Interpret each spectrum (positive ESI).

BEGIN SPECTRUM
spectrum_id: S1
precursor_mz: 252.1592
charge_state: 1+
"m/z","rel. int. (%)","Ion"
"62.061","24","C2H8NO+ loss of C12H14O2"
"81.070","5","C6H9+ loss of C8H13NO3"
"89.060","12",""
"91.054","4","C7H7+ loss of C7H15NO3"
"95.049","5","C6H7O+ loss of C8H15NO2"
"97.065","4","C6H9O+ loss of C8H13NO2"
"98.060","4","C5H8NO+ loss of C9H14O2"
"105.070","4","C8H9+ loss of C6H13NO3"
"119.085","5","C9H11+ loss of C5H11NO3"
"121.101","7","C9H13+ loss of C5H9NO3"
"131.086","13","C10H11+ loss of C4H11NO3"
"133.102","5","C10H13+ loss of C4H9NO3"
"145.102","6","C11H13+ loss of C3H9NO3"
"147.117","4","C11H15+ loss of C3H7NO3"
"169.101","5","C13H13+ loss of CH9NO3"
"173.096","8","C12H13O+ loss of C2H9NO2"
"191.107","18","C12H15O2+ loss of C2H7NO"
"215.106","4",""
"233.116","5",""
"234.149","48","C14H20NO2+ loss of H2O"
"235.132","4",""
"252.160","100","C14H22NO3+ precursor"
END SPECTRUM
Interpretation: The ion is C14H22NO3+. Eluted at 3.4 min.

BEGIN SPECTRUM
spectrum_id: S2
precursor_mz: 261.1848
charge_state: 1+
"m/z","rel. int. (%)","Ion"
"71.050","8","C4H7O+ loss of C13H18O"
"81.070","10","C6H9+ loss of C11H16O2"
"93.070","10","C7H9+ loss of C10H16O2"
"95.086","23","C7H11+ loss of C10H14O2"
"105.070","9","C8H9+ loss of C9H16O2"
"107.086","18","C8H11+ loss of C9H14O2"
"109.101","25","C8H13+ loss of C9H12O2"
"119.086","22","C9H11+ loss of C8H14O2"
"131.086","7","C10H11+ loss of C7H14O2"
"133.101","27","C10H13+ loss of C7H12O2"
"145.102","24","C11H13+ loss of C6H12O2"
"147.081","9","C10H11O+ loss of C7H14O"
"147.117","22","C11H15+ loss of C6H10O2"
"159.118","9",""
"163.112","7","C11H15O+ loss of C6H10O"
"173.134","9",""
"175.111","6",""
"191.107","10","C12H15O2+ loss of C5H10"
"201.164","9","C15H21+ loss of C2H4O2"
"243.138","17",""
"243.175","20","C17H23O+ loss of H2O"
"261.185","100","C17H25O2+ precursor"
END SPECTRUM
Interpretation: The ion is C17H25O2+. Eluted at 3.6 min.

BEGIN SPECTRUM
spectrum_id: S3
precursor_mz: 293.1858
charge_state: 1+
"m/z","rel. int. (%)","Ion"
"55.055","4","C4H7+"
"67.055","4",""
"81.070","5","C6H9+"
"83.086","7","C6H11+"
"95.086","6","C7H11+ loss of C9H14N2O3"
"107.086","4",""
"108.081","30","C7H10N+ loss of C9H15NO3"
"119.086","4",""
"121.101","3",""
"123.081","3",""
"126.091","5","C7H12NO+ loss of C9H13NO2"
"150.091","14","C9H12NO+ loss of C7H13NO2"
"151.112","6","C10H15O+ loss of C6H10N2O2"
"168.102","100","C9H14NO2+ loss of C7H11NO"
"275.174","3",""
"275.202","6",""
"293.183","4",""
END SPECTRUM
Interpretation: The ion is C16H25N2O3+. Eluted at 3.7 min.

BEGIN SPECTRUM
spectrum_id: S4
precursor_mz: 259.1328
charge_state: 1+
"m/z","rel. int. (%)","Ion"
"69.070","22","C5H9+ loss of C11H10O3"
"81.070","5","C6H9+ loss of C10H10O3"
"97.065","7","C6H9O+ loss of C10H10O2"
"109.101","4","C8H13+ loss of C8H6O3"
"119.086","4","C9H11+ loss of C7H8O3"
"135.081","14","C9H11O+ loss of C7H8O2"
"136.112","32",""
"143.086","4","C11H11+ loss of C5H8O3"
"145.100","4",""
"157.102","5",""
"159.117","5","C12H15+ loss of C4H4O3"
"161.060","61","C10H9O2+ loss of C6H10O"
"163.075","67","C10H11O2+ loss of C6H8O"
"186.104","5",""
"199.112","15","C14H15O+ loss of C2H4O2"
"213.128","6","C15H17O+ loss of CH2O2"
"213.164","4",""
"229.122","4","C15H17O2+ loss of CH2O"
"241.075","7",""
"241.122","4","C16H17O2+ loss of H2O"
"241.196","4",""
"259.133","100","C16H19O3+ precursor"
END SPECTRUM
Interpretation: The ion is C16H19O3+. Eluted at 3.7 min.

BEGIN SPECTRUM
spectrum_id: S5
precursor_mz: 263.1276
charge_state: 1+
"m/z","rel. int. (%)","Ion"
"175.112","3",""
"188.083","3",""
"189.091","4","C12H13O2+ loss of C3H6O2"
"203.107","100","C13H15O2+ loss of C2H4O2"
"204.110","7",""
"217.123","16","C14H17O2+ loss of CH2O2"
"227.107","6","C15H15O2+ loss of 2 H2O"
"245.118","25","C15H17O3+ loss of H2O"
"263.129","10","C15H19O4+ precursor"
END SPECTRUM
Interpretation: C15H19O4+; most likely C15H18O4 as [M+H]+. No structure assigned. Eluted at 3.6 min.
Chance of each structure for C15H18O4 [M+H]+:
- CC(=CCC1=CC(=O)C(C)=C(C)C1=O)CCC(=O)O: 0.09
- Cc1c(O)cc(C=CC2(C)CCC(=O)O2)c(O)c1C: 0.08
- other: 0.83

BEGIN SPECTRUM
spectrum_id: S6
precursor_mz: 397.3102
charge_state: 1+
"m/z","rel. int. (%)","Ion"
"55.055","6","C4H7+"
"69.070","7","C5H9+"
"81.070","38","C6H9+"
"95.086","9","C7H11+"
"99.080","49","C6H11O+"
"107.086","14","C8H11+"
"109.101","36","C8H13+"
"121.101","7","C9H13+"
"145.102","14","C11H13+"
"157.102","11","C12H13+"
"159.117","25","C12H15+"
"195.116","7","C15H15+"
"197.132","9","C15H17+"
"199.148","8","C15H19+ loss of C12H22O2"
"253.195","14","C19H25+ loss of C8H16O2"
"269.189","7","C19H25O+ loss of C8H16O"
"271.206","30","C19H27O+ loss of C8H14O"
"272.129","13",""
"297.185","23","C20H25O2+ loss of C7H16"
"375.120","9",""
"379.301","26","C27H39O+ loss of H2O"
"397.312","100","C27H41O2+ precursor"
END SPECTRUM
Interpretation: The ion is C27H41O2+. Class: Steroids and steroid derivatives. Eluted at 3.6 min.

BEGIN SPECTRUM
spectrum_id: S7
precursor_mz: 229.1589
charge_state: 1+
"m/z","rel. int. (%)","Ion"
"143.086","5","C11H11+ loss of C5H10O"
"156.094","7",""
"169.101","21","C13H13+ loss of C3H8O"
"171.117","100","C13H15+ loss of C3H6O"
"172.121","5",""
"173.097","5","C12H13O+ loss of C4H8"
"187.149","3",""
"211.149","8","C16H19+ loss of H2O"
"229.159","25","C16H21O+ precursor"
END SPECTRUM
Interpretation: The ion is C16H21O+. May be an in-source fragment. Eluted at 3.6 min.

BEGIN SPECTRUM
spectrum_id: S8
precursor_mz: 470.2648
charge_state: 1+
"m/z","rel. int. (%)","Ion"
"55.055","5","C4H7+"
"83.086","11","C6H11+"
"126.091","14","C7H12NO+"
"152.071","6","C8H10NO2+"
"166.086","27","C9H12NO2+"
"178.087","6","C10H12NO2+"
"180.102","9","C10H14NO2+"
"285.161","9","C17H21N2O2+ loss of C9H15NO3"
"301.154","28","C17H21N2O3+ loss of C9H15NO2"
"345.145","6","C18H21N2O5+ loss of C8H15N"
"345.182","100","C19H25N2O4+ loss of C7H11NO"
"346.185","9",""
"470.266","81","C26H36N3O5+ precursor"
END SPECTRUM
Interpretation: The ion is C26H36N3O5+. May be an in-source fragment. Eluted at 3.6 min.

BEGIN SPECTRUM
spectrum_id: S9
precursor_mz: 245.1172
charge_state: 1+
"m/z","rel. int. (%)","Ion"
"119.086","6","C9H11+ loss of C6H6O3"
"131.086","5","C10H11+ loss of C5H6O3"
"147.082","6","C10H11O+ loss of C5H6O2"
"161.096","4",""
"165.055","13","C9H9O3+ loss of C6H8"
"185.133","6",""
"189.091","9","C12H13O2+ loss of C3H4O"
"202.100","5",""
"203.107","100","C13H15O2+ loss of C2H2O"
"203.145","5",""
"204.111","5",""
"217.123","36","C14H17O2+ loss of CO"
"217.159","4",""
"227.108","9","C15H15O2+ loss of H2O"
"227.145","5",""
"245.119","59","C15H17O3+ precursor"
END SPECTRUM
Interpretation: The ion is C15H17O3+. Eluted at 3.6 min.

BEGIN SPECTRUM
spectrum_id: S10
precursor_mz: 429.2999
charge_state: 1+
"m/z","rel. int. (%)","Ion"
"69.070","18","C5H9+"
"81.070","32","C6H9+"
"93.070","11","C7H9+"
"95.086","30","C7H11+"
"99.081","10","C6H11O+"
"105.070","19","C8H9+"
"107.086","25","C8H11+"
"109.101","29","C8H13+"
"119.086","10","C9H11+"
"121.101","11","C9H13+"
"133.101","19","C10H13+"
"145.101","20","C11H13+"
"149.060","33","C9H9O2+"
"159.117","11","C12H15+"
"171.118","9",""
"211.149","9","C16H19+"
"239.143","20","C17H19O+ loss of C10H22O3"
"257.154","30","C17H21O2+ loss of C10H20O2"
"275.164","44","C17H23O3+ loss of C10H18O"
"393.279","18","C27H37O2+ loss of 2 H2O"
"411.293","38",""
"429.302","100","C27H41O4+ precursor"
END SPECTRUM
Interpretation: The ion is C27H41O4+. Eluted at 3.7 min.

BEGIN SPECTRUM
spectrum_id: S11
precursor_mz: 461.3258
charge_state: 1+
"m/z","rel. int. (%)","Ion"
"69.071","23","C5H9+"
"81.070","51","C6H9+"
"93.070","10","C7H9+"
"95.086","13","C7H11+"
"99.081","64","C6H11O+"
"107.086","12","C8H11+"
"109.101","45","C8H13+"
"121.101","8","C9H13+"
"163.149","8","C12H19+"
"187.113","7","C13H15O+"
"201.128","12","C14H17O+"
"275.165","9","C17H23O3+ loss of C11H22O2"
"301.219","7",""
"317.213","10",""
"329.249","43","C22H33O2+ loss of C6H12O3"
"345.243","100","C22H33O3+ loss of C6H12O2"
"346.247","10",""
"407.295","20","C28H39O2+ loss of 3 H2O"
"425.307","35","C28H41O3+ loss of 2 H2O"
"443.319","80",""
"444.319","11",""
"461.327","27","C28H45O5+ precursor"
END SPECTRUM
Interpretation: The ion is C28H45O5+. Eluted at 3.5 min.

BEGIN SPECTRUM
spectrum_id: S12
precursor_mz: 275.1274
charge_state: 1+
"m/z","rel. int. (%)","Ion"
"71.049","19","C4H7O+"
"81.070","8","C6H9+ loss of C10H10O4"
"91.054","8","C7H7+ loss of C9H12O4"
"95.060","6",""
"95.086","6","C7H11+ loss of C9H8O4"
"99.044","81","C5H7O2+ loss of C11H12O2"
"99.097","6",""
"105.070","6","C8H9+ loss of C8H10O4"
"109.927","6",""
"119.086","7","C9H11+ loss of C7H8O4"
"131.086","9","C10H11+ loss of C6H8O4"
"133.101","7","C10H13+ loss of C6H6O4"
"145.101","10","C11H13+ loss of C5H6O4"
"173.097","8","C12H13O+ loss of C4H6O3"
"178.029","6",""
"187.111","6","C13H15O+ loss of C3H4O3"
"215.107","38","C14H15O2+ loss of C2H4O2"
"229.121","48","C15H17O2+ loss of CH2O2"
"232.181","26",""
"257.117","22","C16H17O3+ loss of H2O"
"257.190","7",""
"275.128","100","C16H19O4+ precursor"
END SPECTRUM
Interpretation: The ion is C16H19O4+. Eluted at 3.4 min.

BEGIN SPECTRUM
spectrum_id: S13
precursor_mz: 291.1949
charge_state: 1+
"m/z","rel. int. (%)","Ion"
"79.054","8","C6H7+"
"81.070","10","C6H9+"
"93.070","13","C7H9+ loss of C11H18O3"
"97.101","7","C7H13+ loss of C11H14O3"
"105.070","11","C8H9+ loss of C10H18O3"
"107.049","7","C7H7O+ loss of C11H20O2"
"107.086","12","C8H11+ loss of C10H16O3"
"109.064","9","C7H9O+ loss of C11H18O2"
"119.086","13","C9H11+ loss of C9H16O3"
"121.101","7","C9H13+ loss of C9H14O3"
"123.081","7","C8H11O+ loss of C10H16O2"
"131.086","11","C10H11+ loss of C8H16O3"
"135.081","8","C9H11O+ loss of C9H16O2"
"145.102","8","C11H13+ loss of C7H14O3"
"147.080","8","C10H11O+ loss of C8H16O2"
"147.117","7","C11H15+ loss of C7H12O3"
"149.097","7","C10H13O+ loss of C8H14O2"
"161.096","9","C11H13O+ loss of C7H14O2"
"166.087","7",""
"245.189","8","C17H25O+ loss of CH2O2"
"273.185","31","C18H25O2+ loss of H2O"
"291.195","100","C18H27O3+ precursor"
END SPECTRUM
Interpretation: The ion is C18H27O3+. Eluted at 3.4 min.

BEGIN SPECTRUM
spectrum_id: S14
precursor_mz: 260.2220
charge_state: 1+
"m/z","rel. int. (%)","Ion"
"67.055","5","C5H7+ loss of C9H23NO3"
"69.070","6","C5H9+ loss of C9H21NO3"
"70.066","6","C4H8N+ loss of C10H22O3"
"81.070","8","C6H9+ loss of C8H21NO3"
"83.086","8","C6H11+ loss of C8H19NO3"
"95.086","10","C7H11+ loss of C7H19NO3"
"97.101","10","C7H13+ loss of C7H17NO3"
"107.086","4","C8H11+ loss of C6H19NO3"
"109.102","8","C8H13+ loss of C6H17NO3"
"119.085","3",""
"133.101","4","C10H13+ loss of C4H17NO3"
"189.164","7","C14H21+ loss of H9NO3"
"224.201","89","C14H26NO+ loss of 2 H2O"
"242.212","100","C14H28NO2+ loss of H2O"
"243.215","8",""
"260.222","50","C14H30NO3+ precursor"
END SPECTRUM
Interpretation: C14H30NO3+; most likely C14H29NO3 as [M+H]+. No structure assigned. Class: Fatty Acyls. Eluted at 3.5 min.

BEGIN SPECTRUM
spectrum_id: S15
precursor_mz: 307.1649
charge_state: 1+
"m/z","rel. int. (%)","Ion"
"95.086","9","C7H11+"
"97.065","18","C6H9O+"
"108.044","22","C6H6NO+ loss of C10H17NO3"
"122.060","55","C7H8NO+ loss of C9H15NO3"
"136.076","6","C8H10NO+ loss of C8H13NO3"
"138.091","51","C8H12NO+ loss of C8H11NO3"
"140.107","26","C8H14NO+ loss of C8H9NO3"
"150.055","85","C8H8NO2+ loss of C8H15NO2"
"152.071","11","C8H10NO2+ loss of C8H13NO2"
"160.075","7","C10H10NO+ loss of C6H13NO3"
"164.071","33","C9H10NO2+ loss of C7H13NO2"
"174.092","9","C11H12NO+ loss of C5H11NO3"
"202.123","12","C13H16NO+ loss of C3H7NO3"
"216.103","10","C13H14NO2+ loss of C3H9NO2"
"216.139","9","C14H18NO+ loss of C2H5NO3"
"230.118","32","C14H16NO2+ loss of C2H7NO2"
"244.133","35","C15H18NO2+ loss of CH5NO2"
"272.128","80","C16H18NO3+ loss of H2O + NH3"
"273.132","6",""
"289.154","100","C16H21N2O3+ loss of H2O"
"290.136","34",""
"307.164","19","C16H23N2O4+ precursor"
END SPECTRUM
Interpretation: The ion is C16H23N2O4+. Eluted at 3.5 min.

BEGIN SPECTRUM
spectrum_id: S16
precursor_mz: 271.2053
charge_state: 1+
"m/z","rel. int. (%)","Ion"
"72.045","8",""
"81.070","22","C6H9+ loss of C13H18O"
"84.960","8",""
"95.086","9","C7H11+ loss of C12H16O"
"97.065","6","C6H9O+ loss of C13H18"
"105.070","7","C8H9+ loss of C11H18O"
"107.086","8","C8H11+ loss of C11H16O"
"121.101","6","C9H13+ loss of C10H14O"
"133.102","6","C10H13+ loss of C9H14O"
"135.117","8","C10H15+ loss of C9H12O"
"145.102","9","C11H13+ loss of C8H14O"
"147.117","25","C11H15+ loss of C8H12O"
"157.102","9","C12H13+ loss of C7H14O"
"159.081","6","C11H11O+ loss of C8H16"
"161.133","21","C12H17+ loss of C7H10O"
"197.133","16","C15H17+ loss of C4H10O"
"211.149","9","C16H19+ loss of C3H8O"
"213.163","8","C16H21+ loss of C3H6O"
"236.165","8",""
"253.195","44","C19H25+ loss of H2O"
"254.175","23",""
"271.205","100","C19H27O+ precursor"
END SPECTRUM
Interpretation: The ion is C19H27O+. Class: Steroids and steroid derivatives. Eluted at 3.5 min.
Chance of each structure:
- CC12CCC3C(=CC=C4CCCCC43C)C1CCC2=O as [M+H]+: 0.30
- Dehydroepiandrosterone, CC12CCC3C(CC=C4CC(O)CCC43C)C1CCC2=O as [M+H-H2O]+: 0.11
- other: 0.59

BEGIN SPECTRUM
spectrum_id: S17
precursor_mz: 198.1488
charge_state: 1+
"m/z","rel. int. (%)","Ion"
"55.055","15","C4H7+ loss of C7H13NO2"
"74.097","8","C4H12N+ loss of C7H8O2"
"83.086","40","C6H11+ loss of C5H9NO2"
"91.054","30","C7H7+ loss of C4H13NO2"
"115.964","8",""
"126.092","100","C7H12NO+ loss of C4H8O"
"135.117","5","C10H15+ loss of CH5NO2"
"152.053","7",""
"180.049","5",""
"198.149","17","C11H20NO2+ precursor"
END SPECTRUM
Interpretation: The ion is C11H20NO2+. Eluted at 3.6 min.

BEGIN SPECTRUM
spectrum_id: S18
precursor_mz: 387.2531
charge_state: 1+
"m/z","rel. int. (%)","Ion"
"81.070","10","C6H9+"
"93.070","7","C7H9+"
"95.085","9","C7H11+"
"105.070","5","C8H9+"
"119.086","8","C9H11+"
"145.102","10","C11H13+"
"147.117","8","C11H15+"
"157.102","7","C12H13+"
"159.117","4","C12H15+"
"175.112","7","C12H15O+"
"183.118","8","C14H15+"
"197.131","5",""
"209.133","7","C16H17+ loss of C8H18O4"
"223.149","7","C17H19+ loss of C7H16O4"
"235.146","5",""
"248.259","4",""
"253.198","6",""
"333.222","8","C24H29O+ loss of 3 H2O"
"351.233","37","C24H31O2+ loss of 2 H2O"
"369.243","66","C24H33O3+ loss of H2O"
"376.983","4",""
"387.255","100","C24H35O4+ precursor"
END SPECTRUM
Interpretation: The ion is C24H35O4+. Class: Steroids and steroid derivatives. Eluted at 3.6 min.

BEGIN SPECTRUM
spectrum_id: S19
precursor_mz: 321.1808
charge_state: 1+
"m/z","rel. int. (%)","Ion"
"55.055","9","C4H7+"
"83.086","24","C6H11+"
"108.081","57","C7H10N+"
"126.092","45","C7H12NO+ loss of C10H13NO3"
"134.097","4",""
"136.076","19","C8H10NO+ loss of C9H15NO3"
"150.092","76","C9H12NO+ loss of C8H13NO3"
"151.095","4",""
"168.102","100","C9H14NO2+ loss of C8H11NO2"
"169.106","4",""
"178.086","52","C10H12NO2+ loss of C7H13NO2"
"196.097","23","C10H14NO3+ loss of C7H11NO"
"233.165","7","C14H21N2O+ loss of C3H4O3"
"261.160","5","C15H21N2O2+ loss of C2H4O2"
"275.175","30","C16H23N2O2+ loss of CH2O2"
"276.179","3",""
"285.160","4",""
"293.186","7","C16H25N2O3+ loss of CO"
"303.170","25","C17H23N2O3+ loss of H2O"
"321.181","7","C17H25N2O4+ precursor"
END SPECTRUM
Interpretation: C17H25N2O4+; most likely C17H24N2O4 as [M+H]+. No structure assigned. Eluted at 3.6 min.

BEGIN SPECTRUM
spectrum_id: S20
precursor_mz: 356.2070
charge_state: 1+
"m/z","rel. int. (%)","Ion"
"67.055","4","C5H7+"
"79.055","4",""
"81.070","5","C6H9+"
"82.066","4",""
"93.070","5","C7H9+"
"101.024","4",""
"121.101","4",""
"191.143","8","C13H19O+ loss of C5H11NO5"
"208.170","6","C13H22NO+ loss of C5H8O5"
"220.170","24","C14H22NO+ loss of C4H8O5"
"221.154","4","C14H21O2+ loss of C4H9NO4"
"226.181","17","C13H24NO2+ loss of C5H6O4"
"238.181","100","C14H24NO2+ loss of C4H6O4"
"239.184","8",""
"275.163","4","C17H23O3+ loss of CH7NO3"
"290.175","4","C17H24NO3+ loss of CH6O3"
"308.185","15","C17H26NO4+ loss of CH4O2"
"356.210","4","C18H30NO6+ precursor"
END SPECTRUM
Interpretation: Best ion formula, uncertain: C18H30NO6+. Eluted at 3.6 min.

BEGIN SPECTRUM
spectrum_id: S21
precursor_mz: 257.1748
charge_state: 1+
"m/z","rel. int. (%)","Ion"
"67.055","7","C5H7+ loss of C9H18O4"
"71.086","19","C5H11+ loss of C9H14O4"
"79.055","22","C6H7+ loss of C8H18O4"
"81.070","10","C6H9+ loss of C8H16O4"
"93.070","7","C7H9+ loss of C7H16O4"
"95.086","12","C7H11+ loss of C7H14O4"
"97.065","43","C6H9O+ loss of C8H16O3"
"99.080","8","C6H11O+ loss of C8H14O3"
"109.102","20","C8H13+ loss of C6H12O4"
"113.060","22","C6H9O2+ loss of C8H16O2"
"119.086","9","C9H11+ loss of C5H14O4"
"125.060","11","C7H9O2+ loss of C7H16O2"
"140.068","34",""
"159.117","8","C12H15+ loss of C2H10O4"
"161.133","10","C12H17+ loss of C2H8O4"
"175.148","26","C13H19+ loss of CH6O4"
"193.159","100","C13H21O+ loss of CH2O2 + H2O"
"197.133","8",""
"211.148","11",""
"221.154","75","C14H21O2+ loss of 2 H2O"
"239.144","9",""
"239.162","37",""
END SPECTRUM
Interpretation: C14H25O4+; most likely C14H24O4 as [M+H]+. No structure assigned. Eluted at 3.7 min.

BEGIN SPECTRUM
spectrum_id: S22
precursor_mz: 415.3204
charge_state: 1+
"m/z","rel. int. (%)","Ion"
"81.070","21","C6H9+"
"83.086","6","C6H11+"
"93.070","16","C7H9+"
"95.086","17","C7H11+"
"107.086","33","C8H11+"
"109.101","35","C8H13+"
"119.086","9","C9H11+"
"133.101","8","C10H13+"
"141.091","15","C8H13O2+"
"145.102","24","C11H13+"
"147.117","18","C11H15+"
"157.101","16","C12H13+"
"159.117","23","C12H15+"
"171.117","17","C13H15+"
"173.133","7","C13H17+"
"211.147","13",""
"253.196","18","C19H25+ loss of C8H18O3"
"271.207","20","C19H27O+ loss of C8H16O2"
"309.096","10",""
"379.302","21",""
"397.312","40","C27H41O2+ loss of H2O"
"415.323","100","C27H43O3+ precursor"
END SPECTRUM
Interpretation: The ion is C27H43O3+. Eluted at 3.6 min.

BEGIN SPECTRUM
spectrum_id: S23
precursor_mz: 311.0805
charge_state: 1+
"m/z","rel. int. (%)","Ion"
"68.050","6",""
"92.050","7","C6H6N+"
"108.045","38","C6H6NO+"
"154.062","3","C6H8N3O2+ loss of C6H7NO2S"
"155.069","5",""
"156.012","70","C6H6NO2S+ loss of C6H9N3O2"
"156.077","81","C6H10N3O2+ loss of C6H5NO2S"
"173.059","3",""
"218.023","12","C6H8N3O4S+ loss of C6H7N"
"230.080","3",""
"245.104","19","C12H13N4O2+ loss of H2O2S"
"311.081","100","C12H15N4O4S+ precursor"
END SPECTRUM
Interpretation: Putatively Sulfadimethoxine (C12H14N4O4S, [M+H]+): COc1cc(NS(=O)(=O)c2ccc(N)cc2)nc(OC)n1 Ambiguous: Sulfadoxine (COc1ncnc(NS(=O)(=O)c2ccc(N)cc2)c1OC) fits too. Eluted at 3.7 min.

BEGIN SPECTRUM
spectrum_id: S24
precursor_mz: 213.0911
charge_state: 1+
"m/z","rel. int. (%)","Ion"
"70.066","3",""
"83.086","5",""
"88.076","7",""
"91.054","21","C7H7+ loss of C7H6O2"
"95.049","8","C6H7O+ loss of C8H6O"
"107.049","15","C7H7O+ loss of C7H6O"
"119.049","100","C8H7O+ loss of C6H6O"
"126.092","8",""
"129.048","12",""
"137.060","26","C8H9O2+ loss of C6H4"
"145.043","18",""
"149.941","9",""
"157.102","13","C12H13+ loss of C2O2"
"167.086","17","C13H11+ loss of CH2O2"
"171.081","3",""
"171.117","3",""
"185.096","16","C13H13O+ loss of CO"
"195.081","18","C14H11O+ loss of H2O"
"195.132","11",""
"197.111","4",""
"213.092","76","C14H13O2+ precursor"
END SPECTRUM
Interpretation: The ion is C14H13O2+. Eluted at 3.6 min.

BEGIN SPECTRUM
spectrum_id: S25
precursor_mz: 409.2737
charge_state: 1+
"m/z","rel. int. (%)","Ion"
"57.049","4",""
"81.070","11","C6H9+"
"95.085","7","C7H11+"
"113.096","7","C7H13O+"
"119.086","7","C9H11+"
"121.101","8","C9H13+"
"157.101","11","C12H13+"
"159.117","5","C12H15+"
"195.117","7","C15H15+"
"211.148","6","C16H19+ loss of C11H18O3"
"216.104","6",""
"223.148","7","C17H19+ loss of C10H18O3"
"250.102","5",""
"251.180","25","C19H23+ loss of C8H14O3"
"302.079","6",""
"363.272","9",""
"409.274","100","C27H37O3+ precursor"
END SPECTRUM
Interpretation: The ion is C27H37O3+. Eluted at 3.5 min.

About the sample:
Organism: Rattus norvegicus
Acquired on: Q Exactive
Preparation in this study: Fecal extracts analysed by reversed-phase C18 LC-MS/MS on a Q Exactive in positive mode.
This injection: setting: normal light-dark cycle; material: feces; treatment: control diet
Study: ONR Primary - Rat - fecal
